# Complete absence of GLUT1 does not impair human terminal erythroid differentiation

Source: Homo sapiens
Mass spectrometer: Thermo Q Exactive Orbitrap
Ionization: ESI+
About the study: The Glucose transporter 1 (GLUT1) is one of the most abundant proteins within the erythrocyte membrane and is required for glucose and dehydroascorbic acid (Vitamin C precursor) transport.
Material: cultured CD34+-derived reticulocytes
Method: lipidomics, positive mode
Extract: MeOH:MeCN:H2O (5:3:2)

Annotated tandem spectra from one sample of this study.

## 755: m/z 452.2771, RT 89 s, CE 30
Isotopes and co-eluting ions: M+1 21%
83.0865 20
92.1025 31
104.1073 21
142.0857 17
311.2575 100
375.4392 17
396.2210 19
LPE 16:1, C21H42NO7P, [M+H]+; lysophosphatidylethanolamine by its class-specific fragments.
Peak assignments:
- 83.0865 C6H11+
- 142.0857 C7H12NO2+

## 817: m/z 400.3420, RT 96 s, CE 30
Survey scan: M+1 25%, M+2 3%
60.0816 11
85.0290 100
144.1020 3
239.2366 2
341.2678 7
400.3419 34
Ion formula C23H46NO4+; adduct and structure open. Likely class: Fatty Acyls. Estimated probability 1.00.
Peak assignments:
- 60.0816 C3H10N+
- 85.0290 C4H5O2+
- 400.3419 C23H46NO4+ precursor

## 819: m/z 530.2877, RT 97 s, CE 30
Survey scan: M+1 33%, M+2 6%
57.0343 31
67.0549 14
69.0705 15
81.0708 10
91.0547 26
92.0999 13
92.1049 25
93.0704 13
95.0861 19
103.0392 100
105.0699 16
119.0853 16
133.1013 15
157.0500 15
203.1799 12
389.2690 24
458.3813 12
Ion formula C26H45NO8P+; adduct and structure open. Likely class: Glycerophospholipids. Estimated probability 0.92.
Peak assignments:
- 57.0343 C3H5O+
- 67.0549 C5H7+
- 69.0705 C5H9+
- 81.0708 C6H9+
- 91.0547 C7H7+
- 93.0704 C7H9+
- 95.0861 C7H11+
- 103.0392 C4H7O3+
- 105.0699 C8H9+
- 119.0853 C9H11+
- 133.1013 C10H13+
- 157.0500 C7H9O4+
- 203.1799 C15H23+
- 389.2690 C24H37O4+

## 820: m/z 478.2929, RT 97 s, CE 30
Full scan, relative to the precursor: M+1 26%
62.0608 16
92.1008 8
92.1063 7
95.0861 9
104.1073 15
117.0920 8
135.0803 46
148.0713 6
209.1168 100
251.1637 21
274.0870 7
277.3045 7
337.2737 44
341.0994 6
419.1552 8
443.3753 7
Level 3: LPE 18:2 | C23H44NO7P | [M+H]+.
Peak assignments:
- 62.0608 C2H8NO+
- 95.0861 C7H11+
- 117.0920 C6H13O2+
- 135.0803 C9H11O+
- 337.2737 C21H37O3+

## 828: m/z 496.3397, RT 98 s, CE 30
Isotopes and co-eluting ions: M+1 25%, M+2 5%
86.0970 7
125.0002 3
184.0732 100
Ion formula C24H51NO7P+; adduct and structure open. Likely class: Glycerophospholipids. Estimated probability 1.00.
Peak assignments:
- 86.0970 C5H12N+
- 184.0732 C5H15NO4P+

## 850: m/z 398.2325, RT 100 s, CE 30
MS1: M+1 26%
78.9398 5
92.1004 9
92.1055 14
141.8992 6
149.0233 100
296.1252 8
Ion formula C24H32NO4+; adduct and structure open. Estimated probability 0.95.
Peak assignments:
- 149.0233 C8H5O3+

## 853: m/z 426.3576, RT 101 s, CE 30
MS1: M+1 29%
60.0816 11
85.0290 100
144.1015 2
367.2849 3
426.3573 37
Ion formula C25H48NO4+; adduct and structure open. Estimated probability 1.00.
Peak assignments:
- 60.0816 C3H10N+
- 85.0290 C4H5O2+
- 426.3573 C25H48NO4+ precursor

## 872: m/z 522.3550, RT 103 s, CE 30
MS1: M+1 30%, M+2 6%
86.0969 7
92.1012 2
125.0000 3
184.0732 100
Ion formula C26H53NO7P+; adduct and structure open. Likely class: Glycerophospholipids. Estimated probability 1.00.
Peak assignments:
- 86.0969 C5H12N+
- 184.0732 C5H15NO4P+

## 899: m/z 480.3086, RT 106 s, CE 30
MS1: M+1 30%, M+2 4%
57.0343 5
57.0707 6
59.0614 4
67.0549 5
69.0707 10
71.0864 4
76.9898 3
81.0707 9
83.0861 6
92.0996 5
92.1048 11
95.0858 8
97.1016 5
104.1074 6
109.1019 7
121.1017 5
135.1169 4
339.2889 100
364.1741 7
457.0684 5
Level 3: LPE 18:1 | C23H46NO7P | [M+H]+.
Peak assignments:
- 57.0343 C3H5O+
- 57.0707 C4H9+
- 67.0549 C5H7+
- 69.0707 C5H9+
- 81.0707 C6H9+
- 83.0861 C6H11+
- 95.0858 C7H11+
- 97.1016 C7H13+
- 109.1019 C8H13+
- 121.1017 C9H13+
- 135.1169 C10H15+

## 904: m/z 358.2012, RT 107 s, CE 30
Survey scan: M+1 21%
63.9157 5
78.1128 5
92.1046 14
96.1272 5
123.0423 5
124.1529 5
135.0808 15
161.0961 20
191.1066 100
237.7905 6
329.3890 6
Ion formula C21H28NO4+; adduct and structure open. This ion alone may not settle the call. Estimated probability 0.97.
Peak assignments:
- 135.0808 C9H11O+
- 161.0961 C11H13O+
- 191.1066 C12H15O2+

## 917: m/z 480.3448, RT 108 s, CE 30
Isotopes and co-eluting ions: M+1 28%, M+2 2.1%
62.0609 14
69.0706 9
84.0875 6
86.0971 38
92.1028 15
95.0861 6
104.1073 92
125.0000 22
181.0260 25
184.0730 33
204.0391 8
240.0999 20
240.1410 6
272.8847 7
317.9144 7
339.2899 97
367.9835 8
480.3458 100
Tentative: LPC O-16:1 (C24H50NO6P, [M+H]+). Double-bond position and branching are not determined. Class: ether lysophosphatidylcholine.
Peak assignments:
- 86.0971 C5H12N+
- 104.1073 C5H14NO+
- 125.0000 C2H6O4P+
- 181.0260 C5H10O5P+
- 184.0730 C5H15NO4P+
- 240.0999 C8H19NO5P+
- 339.2899 C21H39O3+
- 480.3458 C24H51NO6P+ precursor

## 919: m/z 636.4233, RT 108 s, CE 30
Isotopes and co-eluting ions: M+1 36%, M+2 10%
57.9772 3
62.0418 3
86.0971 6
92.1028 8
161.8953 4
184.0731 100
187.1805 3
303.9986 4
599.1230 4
Ion formula C32H63NO9P+; adduct and structure open. Estimated probability 1.00.
Peak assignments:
- 86.0971 C5H12N+
- 184.0731 C5H15NO4P+
